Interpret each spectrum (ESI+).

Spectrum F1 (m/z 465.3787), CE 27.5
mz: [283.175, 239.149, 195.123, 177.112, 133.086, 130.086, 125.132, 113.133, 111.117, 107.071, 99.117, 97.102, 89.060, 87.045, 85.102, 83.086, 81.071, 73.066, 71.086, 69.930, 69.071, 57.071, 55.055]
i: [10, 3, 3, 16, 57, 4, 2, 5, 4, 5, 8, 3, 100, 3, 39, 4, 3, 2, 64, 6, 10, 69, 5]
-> C25H53O7+; most likely C25H52O7 as [M+H]+. No structure assigned. Estimated probability 0.97.
Ranked candidates for C25H52O7 [M+H]+: CCCCCCCCCCCCCOCCOCCOCCOCCOCCOCCO, p=0.30; CC(C)CCCCCCCCCCOCCOCCOCCOCCOCCOCCO, p=0.12; none of these, p=0.58
Fragment ions: 55.055 C4H7+; 57.071 C4H9+; 69.071 C5H9+; 71.086 C5H11+; 85.102 C6H13+; 99.117 C7H15+; 107.071 C4H11O3+; 111.117 C8H15+; 113.133 C8H17+; 283.175 C12H27O7+

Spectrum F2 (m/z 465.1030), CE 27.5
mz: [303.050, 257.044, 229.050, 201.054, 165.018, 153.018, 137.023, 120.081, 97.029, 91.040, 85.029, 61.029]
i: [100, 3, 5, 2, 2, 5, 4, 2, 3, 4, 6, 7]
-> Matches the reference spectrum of Hyperoside. Formula C21H20O12, ion [M+H]+, structure c1(O)ccc(-c2oc3cc(O)cc(O)c3c(=O)c2OC2OC(CO)C(O)C(O)C2O)cc1O. Alternative with the same formula: Isoquercitroside (O=c1c(OC2OC(C(O)CO)C(O)C2O)c(-c2ccc(O)c(O)c2)oc2cc(O)cc(O)c12).
Fragment ions: 61.029 C2H5O2+; 85.029 C4H5O2+; 91.040 C3H7O3+; 97.029 C5H5O2+; 137.023 C7H5O3+; 153.018 C7H5O4+; 165.018 C8H5O4+; 201.054 C12H9O3+; 229.050 C13H9O4+; 257.044 C14H9O5+; 303.050 C15H11O7+

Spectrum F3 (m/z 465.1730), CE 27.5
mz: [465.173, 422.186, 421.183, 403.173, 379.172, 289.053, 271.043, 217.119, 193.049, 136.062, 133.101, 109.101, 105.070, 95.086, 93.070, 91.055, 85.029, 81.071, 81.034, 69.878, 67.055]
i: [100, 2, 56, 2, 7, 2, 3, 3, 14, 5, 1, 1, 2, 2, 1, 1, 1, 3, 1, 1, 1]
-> C21H30NaO10+; most likely C21H30O10 as [M+Na]+. No structure assigned. Estimated probability 0.96.
Fragment ions: 81.071 C6H9+; 193.049 C10H9O4+; 217.119 C12H18NaO2+; 271.043 C9H12NaO8+; 289.053 C9H14NaO9+; 379.172 C18H28NaO7+ loss of C3H2O3; 421.183 C20H30NaO8+ loss of CO2; 465.173 C21H30NaO10+ precursor

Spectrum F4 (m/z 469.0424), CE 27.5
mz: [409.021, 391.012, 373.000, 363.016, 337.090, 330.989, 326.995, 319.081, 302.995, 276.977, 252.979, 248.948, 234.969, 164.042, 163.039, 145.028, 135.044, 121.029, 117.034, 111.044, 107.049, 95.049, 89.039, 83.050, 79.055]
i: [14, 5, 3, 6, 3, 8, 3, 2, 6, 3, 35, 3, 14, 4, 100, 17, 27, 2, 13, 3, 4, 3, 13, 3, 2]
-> Unknown.

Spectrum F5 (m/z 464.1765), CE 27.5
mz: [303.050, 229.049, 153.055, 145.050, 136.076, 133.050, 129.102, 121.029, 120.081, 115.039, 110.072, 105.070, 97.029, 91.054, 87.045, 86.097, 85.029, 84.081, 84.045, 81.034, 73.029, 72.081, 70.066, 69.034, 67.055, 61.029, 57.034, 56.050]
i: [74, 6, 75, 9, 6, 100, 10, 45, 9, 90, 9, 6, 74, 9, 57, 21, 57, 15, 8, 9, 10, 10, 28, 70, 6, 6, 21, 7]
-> Ion formula C19H30NO12+; adduct and structure open. Class: Organooxygen compounds. Estimated probability 1.00.
Fragment ions: 57.034 C3H5O+; 61.029 C2H5O2+; 67.055 C5H7+; 69.034 C4H5O+; 73.029 C3H5O2+; 81.034 C5H5O+; 85.029 C4H5O2+; 87.045 C4H7O2+; 91.054 C7H7+; 97.029 C5H5O2+; 105.070 C8H9+; 115.039 C5H7O3+; 121.029 C7H5O2+; 133.050 C5H9O4+; 145.050 C6H9O4+; 153.055 C8H9O3+; 229.049 C13H9O4+

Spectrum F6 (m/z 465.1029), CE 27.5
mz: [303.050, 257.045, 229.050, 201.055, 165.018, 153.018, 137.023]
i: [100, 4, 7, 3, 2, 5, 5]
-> Ion formula C21H21O12+; adduct and structure open. Class: Flavonoids. Estimated probability 1.00.
Fragment ions: 137.023 C7H5O3+; 153.018 C7H5O4+; 229.050 C13H9O4+; 303.050 C15H11O7+

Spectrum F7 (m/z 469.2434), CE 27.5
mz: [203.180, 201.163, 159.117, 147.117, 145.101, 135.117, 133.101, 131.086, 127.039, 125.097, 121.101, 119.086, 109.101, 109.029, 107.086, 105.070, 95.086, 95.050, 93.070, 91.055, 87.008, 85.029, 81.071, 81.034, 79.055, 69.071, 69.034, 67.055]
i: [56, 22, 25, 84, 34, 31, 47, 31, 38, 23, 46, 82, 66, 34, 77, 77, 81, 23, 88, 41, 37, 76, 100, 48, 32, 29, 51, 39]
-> Ion formula C24H37O9+; adduct and structure open. Estimated probability 0.98.
Fragment ions: 67.055 C5H7+; 69.034 C4H5O+; 69.071 C5H9+; 79.055 C6H7+; 81.034 C5H5O+; 81.071 C6H9+; 85.029 C4H5O2+; 87.008 C3H3O3+; 91.055 C7H7+; 93.070 C7H9+; 95.050 C6H7O+; 95.086 C7H11+; 105.070 C8H9+; 107.086 C8H11+; 109.029 C6H5O2+; 109.101 C8H13+; 119.086 C9H11+; 121.101 C9H13+; 125.097 C8H13O+; 127.039 C6H7O3+; 131.086 C10H11+; 133.101 C10H13+; 135.117 C10H15+; 145.101 C11H13+; 147.117 C11H15+; 159.117 C12H15+; 201.163 C15H21+; 203.180 C15H23+

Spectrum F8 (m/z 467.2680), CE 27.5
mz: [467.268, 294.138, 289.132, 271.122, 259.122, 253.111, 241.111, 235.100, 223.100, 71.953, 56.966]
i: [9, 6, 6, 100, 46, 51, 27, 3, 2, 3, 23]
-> Unassigned.

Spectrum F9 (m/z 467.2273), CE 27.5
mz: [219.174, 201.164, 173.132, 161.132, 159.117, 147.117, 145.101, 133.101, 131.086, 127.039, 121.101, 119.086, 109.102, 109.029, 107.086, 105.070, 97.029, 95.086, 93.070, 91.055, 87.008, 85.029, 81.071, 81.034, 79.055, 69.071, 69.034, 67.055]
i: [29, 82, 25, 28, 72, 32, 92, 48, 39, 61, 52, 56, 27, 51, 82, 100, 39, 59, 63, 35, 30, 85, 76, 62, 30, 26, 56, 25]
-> Ion formula C24H35O9+; adduct and structure open. Estimated probability 0.96.
Fragment ions: 67.055 C5H7+; 69.034 C4H5O+; 69.071 C5H9+; 79.055 C6H7+; 81.034 C5H5O+; 81.071 C6H9+; 85.029 C4H5O2+; 87.008 C3H3O3+; 91.055 C7H7+; 93.070 C7H9+; 95.086 C7H11+; 97.029 C5H5O2+; 105.070 C8H9+; 107.086 C8H11+; 109.029 C6H5O2+; 109.102 C8H13+; 119.086 C9H11+; 121.101 C9H13+; 127.039 C6H7O3+; 131.086 C10H11+; 133.101 C10H13+; 145.101 C11H13+; 147.117 C11H15+; 159.117 C12H15+; 161.132 C12H17+; 173.132 C13H17+; 201.164 C15H21+; 219.174 C15H23O+

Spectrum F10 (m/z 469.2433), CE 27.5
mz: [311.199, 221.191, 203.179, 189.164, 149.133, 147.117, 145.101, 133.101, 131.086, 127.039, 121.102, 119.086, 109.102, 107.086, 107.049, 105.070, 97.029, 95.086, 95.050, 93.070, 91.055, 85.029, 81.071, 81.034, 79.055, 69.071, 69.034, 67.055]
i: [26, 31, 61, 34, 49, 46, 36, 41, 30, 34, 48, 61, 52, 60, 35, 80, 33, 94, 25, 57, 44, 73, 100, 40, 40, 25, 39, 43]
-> Ion formula C24H37O9+; adduct and structure open. Estimated probability 0.98.
Fragment ions: 67.055 C5H7+; 69.034 C4H5O+; 69.071 C5H9+; 79.055 C6H7+; 81.034 C5H5O+; 81.071 C6H9+; 85.029 C4H5O2+; 91.055 C7H7+; 93.070 C7H9+; 95.050 C6H7O+; 95.086 C7H11+; 97.029 C5H5O2+; 105.070 C8H9+; 107.049 C7H7O+; 107.086 C8H11+; 109.102 C8H13+; 119.086 C9H11+; 121.102 C9H13+; 127.039 C6H7O3+; 131.086 C10H11+; 133.101 C10H13+; 145.101 C11H13+; 147.117 C11H15+; 149.133 C11H17+; 189.164 C14H21+; 203.179 C15H23+; 221.191 C15H25O+

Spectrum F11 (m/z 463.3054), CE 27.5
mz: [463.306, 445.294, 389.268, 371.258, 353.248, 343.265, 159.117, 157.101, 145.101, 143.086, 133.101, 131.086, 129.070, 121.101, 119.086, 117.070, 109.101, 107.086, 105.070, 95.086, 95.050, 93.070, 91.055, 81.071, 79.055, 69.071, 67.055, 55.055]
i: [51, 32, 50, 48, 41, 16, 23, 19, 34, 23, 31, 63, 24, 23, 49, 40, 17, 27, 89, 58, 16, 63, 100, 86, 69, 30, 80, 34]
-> Ion formula C27H43O6+; adduct and structure open. Estimated probability 0.93.
Fragment ions: 55.055 C4H7+; 67.055 C5H7+; 69.071 C5H9+; 79.055 C6H7+; 81.071 C6H9+; 91.055 C7H7+; 93.070 C7H9+; 95.050 C6H7O+; 95.086 C7H11+; 105.070 C8H9+; 107.086 C8H11+; 109.101 C8H13+; 117.070 C9H9+; 119.086 C9H11+; 121.101 C9H13+; 129.070 C10H9+; 131.086 C10H11+; 133.101 C10H13+; 143.086 C11H11+; 145.101 C11H13+; 157.101 C12H13+; 159.117 C12H15+; 353.248 C24H33O2+; 371.258 C24H35O3+ loss of C3H8O3; 389.268 C24H37O4+ loss of C3H6O2; 463.306 C27H43O6+ precursor

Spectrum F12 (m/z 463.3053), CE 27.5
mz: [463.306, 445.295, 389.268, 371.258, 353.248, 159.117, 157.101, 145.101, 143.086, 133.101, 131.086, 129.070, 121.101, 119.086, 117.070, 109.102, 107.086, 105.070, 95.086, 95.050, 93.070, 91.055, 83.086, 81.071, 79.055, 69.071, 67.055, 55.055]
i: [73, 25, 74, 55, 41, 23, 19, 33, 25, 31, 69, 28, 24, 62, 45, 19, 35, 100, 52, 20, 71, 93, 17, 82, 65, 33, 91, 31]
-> Ion formula C27H43O6+; adduct and structure open. Estimated probability 0.93.
Fragment ions: 55.055 C4H7+; 67.055 C5H7+; 69.071 C5H9+; 79.055 C6H7+; 81.071 C6H9+; 83.086 C6H11+; 91.055 C7H7+; 93.070 C7H9+; 95.050 C6H7O+; 95.086 C7H11+; 105.070 C8H9+; 107.086 C8H11+; 109.102 C8H13+; 117.070 C9H9+; 119.086 C9H11+; 121.101 C9H13+; 129.070 C10H9+; 131.086 C10H11+; 133.101 C10H13+; 143.086 C11H11+; 145.101 C11H13+; 157.101 C12H13+; 159.117 C12H15+; 353.248 C24H33O2+; 371.258 C24H35O3+ loss of C3H8O3; 389.268 C24H37O4+ loss of C3H6O2; 445.295 C27H41O5+ loss of H2O; 463.306 C27H43O6+ precursor

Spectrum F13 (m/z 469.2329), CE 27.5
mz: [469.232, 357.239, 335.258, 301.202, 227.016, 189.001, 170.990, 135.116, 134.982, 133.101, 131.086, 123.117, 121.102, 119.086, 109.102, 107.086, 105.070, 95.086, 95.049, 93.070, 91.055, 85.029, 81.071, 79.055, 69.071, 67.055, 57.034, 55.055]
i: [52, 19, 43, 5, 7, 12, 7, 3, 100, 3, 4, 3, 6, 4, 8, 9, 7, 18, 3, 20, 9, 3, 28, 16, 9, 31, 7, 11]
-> C22H39NaO7P+; most likely C22H39O7P as [M+Na]+. No structure assigned. Estimated probability 0.92.
Fragment ions: 55.055 C4H7+; 57.034 C3H5O+; 67.055 C5H7+; 69.071 C5H9+; 79.055 C6H7+; 81.071 C6H9+; 91.055 C7H7+; 93.070 C7H9+; 95.086 C7H11+; 105.070 C8H9+; 107.086 C8H11+; 109.102 C8H13+; 119.086 C9H11+; 121.102 C9H13+; 134.982 CH5NaO4P+; 335.258 C21H35O3+; 469.232 C22H39NaO7P+ precursor

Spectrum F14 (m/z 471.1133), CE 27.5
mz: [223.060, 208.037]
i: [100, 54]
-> Ion formula C20H23O13+; adduct and structure open. Estimated probability 1.00.
Fragment ions: 208.037 C10H8O5+•; 223.060 C11H11O5+

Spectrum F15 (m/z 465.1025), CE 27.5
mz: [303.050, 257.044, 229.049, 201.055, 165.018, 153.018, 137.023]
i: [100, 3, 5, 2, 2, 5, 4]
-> Ion formula C21H21O12+; adduct and structure open. Class: Flavonoids. Estimated probability 1.00.
Fragment ions: 153.018 C7H5O4+; 229.049 C13H9O4+; 303.050 C15H11O7+

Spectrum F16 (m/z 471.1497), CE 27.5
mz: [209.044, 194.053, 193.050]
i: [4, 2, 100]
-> Ion formula C21H27O12+; adduct and structure open. Class: Coumarins and derivatives. Estimated probability 0.98.
Fragment ions: 193.050 C10H9O4+

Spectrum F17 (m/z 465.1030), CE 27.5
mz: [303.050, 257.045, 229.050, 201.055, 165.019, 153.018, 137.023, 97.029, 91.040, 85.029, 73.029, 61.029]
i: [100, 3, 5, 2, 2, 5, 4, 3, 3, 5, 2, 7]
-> Putatively Hyperoside (C21H20O12, [M+H]+): O=c1c(OC2OC(CO)C(O)C(O)C2O)c(-c2ccc(O)c(O)c2)oc2cc(O)cc(O)c12 The isomer Isoquercitroside (O=c1c(OC2OC(C(O)CO)C(O)C2O)c(-c2ccc(O)c(O)c2)oc2cc(O)cc(O)c12) fits about as well.
Fragment ions: 61.029 C2H5O2+; 73.029 C3H5O2+; 85.029 C4H5O2+; 91.040 C3H7O3+; 97.029 C5H5O2+; 137.023 C7H5O3+; 153.018 C7H5O4+; 165.019 C8H5O4+; 201.055 C12H9O3+; 229.050 C13H9O4+; 257.045 C14H9O5+; 303.050 C15H11O7+

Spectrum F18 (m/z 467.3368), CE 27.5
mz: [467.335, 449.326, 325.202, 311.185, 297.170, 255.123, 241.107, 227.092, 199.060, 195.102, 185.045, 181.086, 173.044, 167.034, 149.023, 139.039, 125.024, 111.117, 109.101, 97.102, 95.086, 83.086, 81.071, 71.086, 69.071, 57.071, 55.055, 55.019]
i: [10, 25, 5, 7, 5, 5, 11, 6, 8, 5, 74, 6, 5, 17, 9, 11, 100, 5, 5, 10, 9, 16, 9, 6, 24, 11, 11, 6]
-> Ion formula C27H47O6+; adduct and structure open. Estimated probability 0.94.
Fragment ions: 55.019 C3H3O+; 55.055 C4H7+; 57.071 C4H9+; 69.071 C5H9+; 71.086 C5H11+; 81.071 C6H9+; 83.086 C6H11+; 95.086 C7H11+; 97.102 C7H13+; 109.101 C8H13+; 111.117 C8H15+; 125.024 C6H5O3+; 139.039 C7H7O3+; 149.023 C8H5O3+; 167.034 C8H7O4+; 173.044 C7H9O5+; 181.086 C10H13O3+; 185.045 C8H9O5+; 195.102 C11H15O3+; 199.060 C9H11O5+; 227.092 C11H15O5+; 241.107 C12H17O5+; 255.123 C13H19O5+; 297.170 C16H25O5+; 311.185 C17H27O5+; 325.202 C18H29O5+; 449.326 C27H45O5+ loss of H2O; 467.335 C27H47O6+ precursor

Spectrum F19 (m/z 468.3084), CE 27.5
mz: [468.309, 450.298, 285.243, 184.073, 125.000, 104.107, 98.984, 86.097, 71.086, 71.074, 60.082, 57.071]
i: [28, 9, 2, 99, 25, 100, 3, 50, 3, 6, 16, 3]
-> LPC 14:0, C22H46NO7P, [M+H]+; lysophosphatidylcholine by its class-specific fragments. Branching and the place of the chain on the backbone are not determined.
Fragment ions: 60.082 C3H10N+; 86.097 C5H12N+; 104.107 C5H14NO+; 125.000 C2H6O4P+; 184.073 C5H15NO4P+; 450.298 C22H45NO6P+ loss of H2O; 468.309 C22H47NO7P+ precursor

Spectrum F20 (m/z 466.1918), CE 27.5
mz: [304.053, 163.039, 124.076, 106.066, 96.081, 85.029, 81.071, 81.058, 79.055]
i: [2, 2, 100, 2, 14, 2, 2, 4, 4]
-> Ion formula C19H32NO12+; adduct and structure open. Estimated probability 0.92.
Fragment ions: 96.081 C6H10N+; 124.076 C7H10NO+

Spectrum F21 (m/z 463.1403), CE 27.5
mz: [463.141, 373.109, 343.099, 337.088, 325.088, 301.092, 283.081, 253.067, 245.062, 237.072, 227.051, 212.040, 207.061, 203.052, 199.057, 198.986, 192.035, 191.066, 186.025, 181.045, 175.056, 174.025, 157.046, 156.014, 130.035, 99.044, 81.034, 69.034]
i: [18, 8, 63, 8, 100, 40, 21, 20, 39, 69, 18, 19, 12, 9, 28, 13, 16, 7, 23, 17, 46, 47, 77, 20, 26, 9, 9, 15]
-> Not annotated.

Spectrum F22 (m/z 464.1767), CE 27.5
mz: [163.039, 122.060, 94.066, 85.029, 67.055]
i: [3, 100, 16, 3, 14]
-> Level 3: related to the [M+H]+ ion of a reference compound, NC(=O)C(OC1OC(COC2OC(CO)C(O)C(O)C2O)C(O)C(O)C1O)c1ccccc1, with -C (-12.0000 Da). That gives C19H29NO12 ([M+H]+). The scaffold is a hypothesis.
Fragment ions: 67.055 C5H7+; 85.029 C4H5O2+; 94.066 C6H8N+; 122.060 C7H8NO+

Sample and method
Study organism: Hemerocallis fulva
Acquired on: Q Exactive
Study: Reference metabolome of Hemerocallis fulva, several tissues, redundant spectra removed
